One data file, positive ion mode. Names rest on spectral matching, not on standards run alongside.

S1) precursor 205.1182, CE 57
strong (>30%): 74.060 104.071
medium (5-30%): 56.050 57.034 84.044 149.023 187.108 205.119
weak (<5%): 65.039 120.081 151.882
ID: Best formula C8H16N2O4 as [M+H]+; not identified further. Eluted at 5.6 min.
Peak assignments: 56.050 C3H6N+; 57.034 C3H5O+; 74.060 C3H8NO+; 84.044 C4H6NO+; 104.071 C4H10NO2+; 187.108 C8H15N2O3+ (loss of H2O); 205.119 C8H17N2O4+ precursor

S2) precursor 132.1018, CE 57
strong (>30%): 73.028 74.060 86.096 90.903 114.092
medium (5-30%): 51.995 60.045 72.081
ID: Ion C6H14NO2+, likely [M+H]+ of C6H13NO2; structure open. Eluted at 5.6 min.
Peak assignments: 60.045 C2H6NO+ (loss of C4H8O); 72.081 C4H10N+ (loss of C2H4O2); 73.028 C3H5O2+ (loss of C3H9N); 74.060 C3H8NO+ (loss of C3H6O); 86.096 C5H12N+ (loss of CH2O2); 114.092 C6H12NO+ (loss of H2O)

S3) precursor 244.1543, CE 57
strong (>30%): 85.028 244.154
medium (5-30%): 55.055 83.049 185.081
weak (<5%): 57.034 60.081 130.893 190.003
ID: [M]+ of CAR 5:1, C12H22NO4; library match, given at the level the spectrum supports. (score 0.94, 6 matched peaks). Eluted at 5.6 min.
Peak assignments: 55.055 C4H7+; 57.034 C3H5O+; 60.081 C3H10N+; 83.049 C5H7O+; 85.028 C4H5O2+; 185.081 C9H13O4+ (loss of C3H9N); 244.154 C12H22NO4+ precursor

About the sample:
Sample origin: Homo sapiens
Acquired on: Thermo Q Exactive HF hybrid Orbitrap
Study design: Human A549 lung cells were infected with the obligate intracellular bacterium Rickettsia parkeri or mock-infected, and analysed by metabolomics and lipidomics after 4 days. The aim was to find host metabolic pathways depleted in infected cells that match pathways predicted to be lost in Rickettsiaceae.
Treatment: mock infection (DMEM only)
Material: A549 cells
Time: 4 days
Strain: A549
Run details: genotype: Human
Dataset: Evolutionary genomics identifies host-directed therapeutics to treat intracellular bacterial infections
